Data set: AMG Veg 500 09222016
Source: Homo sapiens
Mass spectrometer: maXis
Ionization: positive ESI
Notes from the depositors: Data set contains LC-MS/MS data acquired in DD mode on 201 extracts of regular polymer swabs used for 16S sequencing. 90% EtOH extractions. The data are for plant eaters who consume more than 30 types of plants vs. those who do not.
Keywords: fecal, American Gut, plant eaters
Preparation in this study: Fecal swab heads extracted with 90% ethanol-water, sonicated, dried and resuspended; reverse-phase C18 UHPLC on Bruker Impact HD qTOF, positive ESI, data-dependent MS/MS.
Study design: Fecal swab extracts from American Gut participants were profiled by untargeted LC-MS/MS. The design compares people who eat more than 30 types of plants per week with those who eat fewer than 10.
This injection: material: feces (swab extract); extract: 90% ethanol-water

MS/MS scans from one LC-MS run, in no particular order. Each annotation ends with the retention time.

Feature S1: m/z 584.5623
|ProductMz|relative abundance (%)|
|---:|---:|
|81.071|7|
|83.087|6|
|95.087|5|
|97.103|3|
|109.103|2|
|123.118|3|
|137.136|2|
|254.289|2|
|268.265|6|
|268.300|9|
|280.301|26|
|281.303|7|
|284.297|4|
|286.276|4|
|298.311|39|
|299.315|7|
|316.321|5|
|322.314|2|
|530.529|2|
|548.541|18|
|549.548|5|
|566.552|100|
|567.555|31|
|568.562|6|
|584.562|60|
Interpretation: Ion C36H74NO4+, likely [M+H]+ of C36H73NO4; structure open. Likely class: Sphingolipids. tR 9.0 min.
Peak assignments: 81.071 = C6H9+ | 95.087 = C7H11+ | 268.265 = C17H34NO+ | 280.301 = C19H38N+ | 284.297 = C18H38NO+ | 548.541 = C36H70NO2+ | 566.552 = C36H72NO3+ | 584.562 = precursor

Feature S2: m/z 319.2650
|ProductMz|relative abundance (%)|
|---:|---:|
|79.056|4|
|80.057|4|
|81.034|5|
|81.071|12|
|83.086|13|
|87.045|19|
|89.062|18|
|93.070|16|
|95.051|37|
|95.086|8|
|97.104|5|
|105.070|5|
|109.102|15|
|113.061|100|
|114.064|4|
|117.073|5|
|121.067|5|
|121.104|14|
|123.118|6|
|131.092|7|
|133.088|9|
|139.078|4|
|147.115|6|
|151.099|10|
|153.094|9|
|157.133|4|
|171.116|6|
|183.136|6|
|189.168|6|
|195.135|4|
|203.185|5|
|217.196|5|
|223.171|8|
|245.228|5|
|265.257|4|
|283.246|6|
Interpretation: Composition C21H35O2+; not identified further. tR 5.3 min.
Peak assignments: 81.034 = C5H5O+ | 81.071 = C6H9+ | 83.086 = C6H11+ | 87.045 = C4H7O2+ | 93.070 = C7H9+ | 95.051 = C6H7O+ | 95.086 = C7H11+ | 105.070 = C8H9+ | 109.102 = C8H13+ | 113.061 = C6H9O2+ | 121.067 = C8H9O+ | 123.118 = C9H15+ | 217.196 = C16H25+ | 223.171 = C14H23O2+ | 245.228 = C18H29+

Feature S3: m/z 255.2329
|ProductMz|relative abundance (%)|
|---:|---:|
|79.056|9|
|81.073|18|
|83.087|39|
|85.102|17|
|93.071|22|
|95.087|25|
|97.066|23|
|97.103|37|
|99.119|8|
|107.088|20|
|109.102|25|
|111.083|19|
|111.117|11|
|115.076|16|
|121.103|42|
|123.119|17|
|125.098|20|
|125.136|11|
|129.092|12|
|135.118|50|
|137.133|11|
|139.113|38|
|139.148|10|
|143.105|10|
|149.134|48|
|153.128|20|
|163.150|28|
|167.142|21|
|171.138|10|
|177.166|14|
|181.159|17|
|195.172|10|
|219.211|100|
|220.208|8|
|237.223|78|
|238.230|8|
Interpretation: Composition C16H31O2+; not identified further. tR 4.5 min.
Peak assignments: 83.087 = C6H11+ | 85.102 = C6H13+ | 93.071 = C7H9+ | 97.066 = C6H9O+ | 109.102 = C8H13+ | 111.117 = C8H15+ | 115.076 = C6H11O2+ | 121.103 = C9H13+ | 125.098 = C8H13O+ | 129.092 = C7H13O2+ | 135.118 = C10H15+ | 137.133 = C10H17+ | 139.113 = C9H15O+ | 139.148 = C10H19+ | 153.128 = C10H17O+ | 177.166 = C13H21+ | 181.159 = C12H21O+ | 219.211 = C16H27+ | 237.223 = C16H29O+

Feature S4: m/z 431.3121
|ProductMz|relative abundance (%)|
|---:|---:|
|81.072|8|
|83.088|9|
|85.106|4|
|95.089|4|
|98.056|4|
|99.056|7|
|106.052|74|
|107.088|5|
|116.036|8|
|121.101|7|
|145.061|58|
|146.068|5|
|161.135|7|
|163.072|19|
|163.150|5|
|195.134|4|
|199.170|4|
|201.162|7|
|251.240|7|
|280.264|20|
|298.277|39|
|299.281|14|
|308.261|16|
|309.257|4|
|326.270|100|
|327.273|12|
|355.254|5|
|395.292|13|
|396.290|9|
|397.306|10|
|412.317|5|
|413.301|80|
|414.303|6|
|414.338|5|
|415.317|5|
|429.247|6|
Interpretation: Ion C22H43N2O6+, likely [M+H]+ of C22H42N2O6; structure open. tR 4.6 min.
Peak assignments: 99.056 = C4H7N2O+ | 116.036 = C4H6NO3+ | 121.101 = C9H13+ | 145.061 = C5H9N2O3+ | 163.072 = C5H11N2O4+ | 163.150 = C12H19+ | 199.170 = C12H23O2+ | 251.240 = C17H31O+ | 280.264 = C18H34NO+ | 298.277 = C18H36NO2+ | 308.261 = C19H34NO2+ | 326.270 = C19H36NO3+ | 395.292 = C22H39N2O4+
Candidates for C22H42N2O6 [M+H]+, with the chance of each: N-3-hydroxy-13-methyl-hexadecanoyl glycyl-serine, CC(C)CCCCCCCCCCCC(O)CC(=O)NCC(=O)NC(CO)C(=O)O 0.46 | CCCCCCCCCCCCCCC(O)CC(=O)NCC(=O)NC(CO)C(=O)O (in silico) 0.04 | something else 0.50

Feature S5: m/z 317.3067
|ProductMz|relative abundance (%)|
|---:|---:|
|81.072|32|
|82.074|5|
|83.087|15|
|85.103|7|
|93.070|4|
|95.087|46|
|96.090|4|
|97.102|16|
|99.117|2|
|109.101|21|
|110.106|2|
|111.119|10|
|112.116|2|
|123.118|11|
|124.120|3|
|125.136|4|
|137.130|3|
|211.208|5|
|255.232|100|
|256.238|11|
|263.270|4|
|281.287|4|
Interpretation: Ion C19H41O3+, likely [M+H]+ of C19H40O3; structure open. Likely class: Fatty Acyls. tR 5.8 min.
Peak assignments: 85.103 = C6H13+ | 95.087 = C7H11+ | 97.102 = C7H13+ | 109.101 = C8H13+ | 123.118 = C9H15+ | 255.232 = C16H31O2+

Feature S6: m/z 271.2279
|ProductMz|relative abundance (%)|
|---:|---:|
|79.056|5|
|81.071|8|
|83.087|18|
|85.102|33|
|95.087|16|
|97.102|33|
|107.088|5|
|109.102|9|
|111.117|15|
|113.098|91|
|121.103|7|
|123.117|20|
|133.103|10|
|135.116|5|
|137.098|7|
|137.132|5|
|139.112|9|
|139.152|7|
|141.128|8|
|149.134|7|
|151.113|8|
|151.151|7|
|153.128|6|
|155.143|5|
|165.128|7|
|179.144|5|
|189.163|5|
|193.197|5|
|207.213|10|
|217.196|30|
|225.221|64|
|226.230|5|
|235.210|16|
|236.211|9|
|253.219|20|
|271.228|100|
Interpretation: Ion C16H31O3+, likely [M+H]+ of C16H30O3; structure open. tR 4.7 min.
Peak assignments: 79.056 = C6H7+ | 81.071 = C6H9+ | 83.087 = C6H11+ | 85.102 = C6H13+ | 95.087 = C7H11+ | 97.102 = C7H13+ | 109.102 = C8H13+ | 111.117 = C8H15+ | 113.098 = C7H13O+ | 121.103 = C9H13+ | 123.117 = C9H15+ | 137.132 = C10H17+ | 139.112 = C9H15O+ | 141.128 = C9H17O+ | 149.134 = C11H17+ | 153.128 = C10H17O+ | 193.197 = C14H25+ | 207.213 = C15H27+ | 217.196 = C16H25+ | 253.219 = C16H29O2+ | 271.228 = precursor
Candidates for C16H30O3 [M+H]+, with the chance of each: 10-keto palmitic acid, CCCCCCC(=O)CCCCCCCCC(=O)O 0.27 | something else 0.73

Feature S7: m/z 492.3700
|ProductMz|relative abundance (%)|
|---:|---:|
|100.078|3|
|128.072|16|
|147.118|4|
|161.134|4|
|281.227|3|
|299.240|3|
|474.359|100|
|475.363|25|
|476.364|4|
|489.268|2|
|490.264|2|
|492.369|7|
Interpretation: Ion C29H50NO5+, likely [M+H]+ of C29H49NO5; structure open. tR 3.0 min.
Peak assignments: 128.072 = C6H10NO2+ | 147.118 = C11H15+ | 474.359 = C29H48NO4+ | 492.369 = precursor

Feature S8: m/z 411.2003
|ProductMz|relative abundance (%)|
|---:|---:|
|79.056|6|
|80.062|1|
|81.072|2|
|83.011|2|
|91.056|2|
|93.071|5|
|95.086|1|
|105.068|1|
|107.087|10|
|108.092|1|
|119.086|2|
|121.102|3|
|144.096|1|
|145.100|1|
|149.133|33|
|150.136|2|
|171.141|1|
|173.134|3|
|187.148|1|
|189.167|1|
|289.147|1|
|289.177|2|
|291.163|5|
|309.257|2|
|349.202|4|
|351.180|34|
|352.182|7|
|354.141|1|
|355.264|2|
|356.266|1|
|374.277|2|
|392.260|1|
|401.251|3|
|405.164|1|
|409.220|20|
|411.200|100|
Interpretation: Ion C19H32NaO8+, likely [M+Na]+ of C19H32O8; structure open. tR 3.8 min.
Peak assignments: 83.011 = C2H4NaO2+ | 93.071 = C7H9+ | 95.086 = C7H11+ | 107.087 = C8H11+ | 119.086 = C9H11+ | 121.102 = C9H13+ | 149.133 = C11H17+ | 173.134 = C13H17+ | 291.163 = C17H23O4+ | 349.202 = C18H30NaO5+ | 351.180 = C17H28NaO6+ | 411.200 = precursor

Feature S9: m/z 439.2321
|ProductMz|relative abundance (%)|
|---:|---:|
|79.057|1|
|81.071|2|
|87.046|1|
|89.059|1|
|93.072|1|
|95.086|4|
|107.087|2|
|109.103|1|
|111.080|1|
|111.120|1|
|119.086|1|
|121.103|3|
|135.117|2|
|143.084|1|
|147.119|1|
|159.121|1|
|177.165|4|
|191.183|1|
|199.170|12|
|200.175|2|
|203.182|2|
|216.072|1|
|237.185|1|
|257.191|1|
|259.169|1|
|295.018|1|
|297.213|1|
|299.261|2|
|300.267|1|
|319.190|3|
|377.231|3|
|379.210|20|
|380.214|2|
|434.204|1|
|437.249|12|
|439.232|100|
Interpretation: Ion C21H36NaO8+, likely [M+Na]+ of C21H36O8; structure open. tR 4.3 min.
Peak assignments: 81.071 = C6H9+ | 95.086 = C7H11+ | 107.087 = C8H11+ | 109.103 = C8H13+ | 119.086 = C9H11+ | 121.103 = C9H13+ | 135.117 = C10H15+ | 177.165 = C13H21+ | 199.170 = C12H23O2+ | 259.169 = C15H24NaO2+ | 299.261 = C18H35O3+ | 319.190 = C17H28NaO4+ | 377.231 = C20H34NaO5+ | 379.210 = C19H32NaO6+ | 439.232 = precursor

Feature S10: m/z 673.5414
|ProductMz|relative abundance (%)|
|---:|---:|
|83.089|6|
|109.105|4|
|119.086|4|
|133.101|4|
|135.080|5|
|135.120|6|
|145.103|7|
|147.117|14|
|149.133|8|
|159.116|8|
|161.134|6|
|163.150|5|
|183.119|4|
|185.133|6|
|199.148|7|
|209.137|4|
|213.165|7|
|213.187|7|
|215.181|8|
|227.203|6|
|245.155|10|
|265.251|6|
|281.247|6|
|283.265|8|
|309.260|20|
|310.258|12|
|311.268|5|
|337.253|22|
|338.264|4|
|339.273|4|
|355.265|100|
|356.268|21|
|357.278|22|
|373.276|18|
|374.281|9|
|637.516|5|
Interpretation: Ion C42H73O6+, likely [M+H]+ of C42H72O6; structure open. tR 7.7 min.
Peak assignments: 133.101 = C10H13+ | 145.103 = C11H13+ | 149.133 = C11H17+ | 161.134 = C12H17+ | 163.150 = C12H19+ | 185.133 = C14H17+ | 199.148 = C15H19+ | 213.165 = C16H21+ | 213.187 = C13H25O2+ | 215.181 = C16H23+ | 227.203 = C14H27O2+ | 245.155 = C16H21O2+ | 283.265 = C18H35O2+ | 309.260 = C23H33+ | 355.265 = C24H35O2+ | 373.276 = C24H37O3+
Candidates for C42H72O6 [M+H]+, with the chance of each: CCCCCCC(O)CCCCCCCCCCC(=O)OC1CCC2(C)C(CCC3C2CC(=O)C2(C)C(C(C)CCC(=O)O)CCC32)C1 (in silico) 0.09 | CCCCCCCCC=CCCCCCCCC(=O)OC1CCC2(C)C(C1)CC(O)C1C2CC(O)C2(C)C(C(C)CCC(=O)O)CCC12 0.07 | something else 0.84

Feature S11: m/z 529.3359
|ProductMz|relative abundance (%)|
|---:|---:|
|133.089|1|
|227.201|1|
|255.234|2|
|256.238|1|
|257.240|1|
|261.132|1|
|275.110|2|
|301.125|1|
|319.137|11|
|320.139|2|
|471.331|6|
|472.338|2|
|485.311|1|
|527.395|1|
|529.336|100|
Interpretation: Ion C26H50NaO9+, likely [M+Na]+ of C26H50O9; structure open. tR 5.6 min.
Peak assignments: 255.234 = C16H31O2+ | 261.132 = C10H22NaO6+ | 319.137 = C12H24NaO8+ | 471.331 = C24H48NaO7+ | 485.311 = C24H46NaO8+ | 529.336 = precursor
Candidates for C26H50O9 [M+Na]+, with the chance of each: CCCCCCCCCCCCCC(=O)OCCOCCOCCOCCOCCOCC(=O)O (in silico) 0.21 | something else 0.79

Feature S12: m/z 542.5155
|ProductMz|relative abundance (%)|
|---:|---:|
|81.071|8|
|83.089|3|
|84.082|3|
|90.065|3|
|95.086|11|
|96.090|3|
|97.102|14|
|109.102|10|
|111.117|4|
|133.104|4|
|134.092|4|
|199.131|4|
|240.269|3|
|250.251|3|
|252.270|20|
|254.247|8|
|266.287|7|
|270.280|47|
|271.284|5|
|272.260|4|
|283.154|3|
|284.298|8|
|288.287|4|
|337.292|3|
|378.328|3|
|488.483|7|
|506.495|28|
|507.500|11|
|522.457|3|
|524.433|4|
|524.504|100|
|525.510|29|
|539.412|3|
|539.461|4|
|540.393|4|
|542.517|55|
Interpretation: Ion C33H68NO4+, likely [M+H]+ of C33H67NO4; structure open. tR 8.3 min.
Peak assignments: 81.071 = C6H9+ | 95.086 = C7H11+ | 97.102 = C7H13+ | 109.102 = C8H13+ | 111.117 = C8H15+ | 252.270 = C17H34N+ | 266.287 = C18H36N+ | 270.280 = C17H36NO+ | 272.260 = C16H34NO2+ | 284.298 = C18H38NO+ | 488.483 = C33H62NO+ | 506.495 = C33H64NO2+ | 524.504 = C33H66NO3+ | 542.517 = precursor

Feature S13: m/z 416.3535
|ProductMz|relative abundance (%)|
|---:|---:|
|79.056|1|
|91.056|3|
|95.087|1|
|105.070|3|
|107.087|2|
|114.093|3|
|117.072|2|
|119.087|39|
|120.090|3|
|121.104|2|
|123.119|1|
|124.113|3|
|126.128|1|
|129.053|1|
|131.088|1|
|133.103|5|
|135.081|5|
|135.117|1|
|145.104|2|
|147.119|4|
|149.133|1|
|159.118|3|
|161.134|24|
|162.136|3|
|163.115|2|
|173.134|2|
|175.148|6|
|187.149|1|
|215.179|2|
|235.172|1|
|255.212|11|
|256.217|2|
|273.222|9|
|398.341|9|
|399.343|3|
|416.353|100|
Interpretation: Tentative: Tomatidine (C27H45NO2, [M+H]+), CC1CCC2(NC1)OC1CC3C4CCC5CC(O)CCC5(C)C4CCC3(C)C1C2C, or a close isomer. tR 3.8 min.
Peak assignments: 95.087 = C7H11+ | 105.070 = C8H9+ | 107.087 = C8H11+ | 119.087 = C9H11+ | 123.119 = C9H15+ | 124.113 = C8H14N+ | 126.128 = C8H16N+ | 133.103 = C10H13+ | 135.117 = C10H15+ | 149.133 = C11H17+ | 159.118 = C12H15+ | 161.134 = C12H17+ | 173.134 = C13H17+ | 175.148 = C13H19+ | 187.149 = C14H19+ | 255.212 = C19H27+ | 273.222 = C19H29O+ | 416.353 = precursor

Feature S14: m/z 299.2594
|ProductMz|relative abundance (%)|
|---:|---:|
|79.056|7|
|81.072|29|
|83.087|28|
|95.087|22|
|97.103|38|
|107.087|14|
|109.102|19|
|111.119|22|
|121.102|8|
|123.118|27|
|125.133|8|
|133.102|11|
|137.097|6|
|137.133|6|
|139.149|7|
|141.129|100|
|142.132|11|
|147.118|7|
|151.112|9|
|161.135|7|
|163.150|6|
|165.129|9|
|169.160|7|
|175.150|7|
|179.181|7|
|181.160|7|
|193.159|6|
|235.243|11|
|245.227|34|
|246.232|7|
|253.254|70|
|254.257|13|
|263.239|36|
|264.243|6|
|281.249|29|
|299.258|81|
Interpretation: Composition C18H35O3+; not identified further. tR 5.4 min.
Peak assignments: 83.087 = C6H11+ | 95.087 = C7H11+ | 97.103 = C7H13+ | 107.087 = C8H11+ | 109.102 = C8H13+ | 121.102 = C9H13+ | 123.118 = C9H15+ | 125.133 = C9H17+ | 133.102 = C10H13+ | 137.097 = C9H13O+ | 137.133 = C10H17+ | 139.149 = C10H19+ | 141.129 = C9H17O+ | 147.118 = C11H15+ | 151.112 = C10H15O+ | 163.150 = C12H19+ | 169.160 = C11H21O+ | 179.181 = C13H23+ | 181.160 = C12H21O+ | 235.243 = C17H31+ | 245.227 = C18H29+ | 253.254 = C17H33O+ | 263.239 = C18H31O+ | 281.249 = C18H33O2+ | 299.258 = precursor

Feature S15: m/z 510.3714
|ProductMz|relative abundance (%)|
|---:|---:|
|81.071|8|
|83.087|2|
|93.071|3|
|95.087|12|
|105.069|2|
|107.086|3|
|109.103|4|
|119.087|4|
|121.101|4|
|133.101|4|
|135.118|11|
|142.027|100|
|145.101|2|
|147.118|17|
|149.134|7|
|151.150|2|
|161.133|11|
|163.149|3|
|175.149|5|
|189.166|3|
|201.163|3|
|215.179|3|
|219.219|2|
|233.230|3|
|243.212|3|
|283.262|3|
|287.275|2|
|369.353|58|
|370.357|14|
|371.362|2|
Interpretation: [M+H]+ of C29H52NO4P; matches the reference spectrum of NCCOP(=O)(O)OC1CCC2(C)C(=CCC3C2CCC2(C)C(C(C)CCCC(C)C)CCC32)C1. tR 6.5 min.
Peak assignments: 81.071 = C6H9+ | 93.071 = C7H9+ | 95.087 = C7H11+ | 107.086 = C8H11+ | 109.103 = C8H13+ | 119.087 = C9H11+ | 135.118 = C10H15+ | 142.027 = C2H9NO4P+ | 147.118 = C11H15+ | 149.134 = C11H17+ | 151.150 = C11H19+ | 163.149 = C12H19+ | 175.149 = C13H19+ | 243.212 = C18H27+ | 287.275 = C21H35+ | 369.353 = C27H45+ (*C1CCC2(C)C(=CCC3C2CCC2(C)C(C(C)CCCC(C)C)CCC32)C1)

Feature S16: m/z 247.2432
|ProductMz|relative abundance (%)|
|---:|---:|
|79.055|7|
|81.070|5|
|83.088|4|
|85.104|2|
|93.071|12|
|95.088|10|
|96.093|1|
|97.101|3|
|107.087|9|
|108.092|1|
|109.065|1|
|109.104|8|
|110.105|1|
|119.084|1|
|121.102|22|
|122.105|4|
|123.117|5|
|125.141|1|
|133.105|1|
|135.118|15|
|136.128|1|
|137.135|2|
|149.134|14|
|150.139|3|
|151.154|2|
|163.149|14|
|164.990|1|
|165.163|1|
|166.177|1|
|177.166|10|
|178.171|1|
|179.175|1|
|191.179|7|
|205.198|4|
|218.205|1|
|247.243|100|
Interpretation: Composition C18H31+; not identified further. tR 5.3 min.
Peak assignments: 79.055 = C6H7+ | 81.070 = C6H9+ | 93.071 = C7H9+ | 97.101 = C7H13+ | 121.102 = C9H13+ | 123.117 = C9H15+ | 135.118 = C10H15+ | 149.134 = C11H17+ | 163.149 = C12H19+ | 177.166 = C13H21+ | 247.243 = precursor

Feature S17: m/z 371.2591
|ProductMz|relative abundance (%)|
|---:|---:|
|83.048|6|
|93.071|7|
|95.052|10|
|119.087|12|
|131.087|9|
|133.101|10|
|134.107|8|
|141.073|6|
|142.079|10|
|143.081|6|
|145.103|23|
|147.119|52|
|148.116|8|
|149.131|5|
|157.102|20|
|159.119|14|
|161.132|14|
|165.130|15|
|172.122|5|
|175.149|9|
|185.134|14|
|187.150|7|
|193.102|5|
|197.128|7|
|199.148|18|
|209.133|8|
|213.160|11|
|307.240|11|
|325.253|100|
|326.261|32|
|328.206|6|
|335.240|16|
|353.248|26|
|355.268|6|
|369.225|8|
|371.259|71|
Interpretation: Composition C24H35O3+; not identified further. tR 3.8 min.
Peak assignments: 93.071 = C7H9+ | 119.087 = C9H11+ | 131.087 = C10H11+ | 157.102 = C12H13+ | 175.149 = C13H19+ | 185.134 = C14H17+ | 193.102 = C15H13+ | 199.148 = C15H19+ | 209.133 = C16H17+ | 325.253 = C23H33O+ | 335.240 = C24H31O+ | 353.248 = C24H33O2+ | 371.259 = precursor
Candidates for C24H34O3 [M+H]+, with the chance of each: CC(CCC(=O)O)C1CCC2C3C=CC4C=CCCC4(C)C3CC(=O)C12C (in silico) 0.10 | 3-Oxo-5beta-chola-8(14),11-dien-24-oic Acid, CC(CCC(=O)O)C1CCC2=C3CCC4CC(=O)CCC4(C)C3C=CC21C 0.04 | something else 0.86

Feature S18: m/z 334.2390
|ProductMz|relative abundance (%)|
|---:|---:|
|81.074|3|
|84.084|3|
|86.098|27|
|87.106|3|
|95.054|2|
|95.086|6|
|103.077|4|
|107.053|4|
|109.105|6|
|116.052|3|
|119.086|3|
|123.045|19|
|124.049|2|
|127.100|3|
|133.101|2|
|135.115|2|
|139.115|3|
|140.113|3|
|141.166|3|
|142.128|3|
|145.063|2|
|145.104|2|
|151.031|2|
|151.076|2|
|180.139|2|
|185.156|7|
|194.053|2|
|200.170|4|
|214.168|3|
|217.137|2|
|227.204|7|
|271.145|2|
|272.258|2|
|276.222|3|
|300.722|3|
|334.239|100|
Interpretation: Composition C20H32NO3+; not identified further. tR 3.9 min.
Peak assignments: 86.098 = C5H12N+ | 95.086 = C7H11+ | 119.086 = C9H11+ | 123.045 = C7H7O2+ | 151.076 = C9H11O2+ | 180.139 = C11H18NO+ | 334.239 = precursor
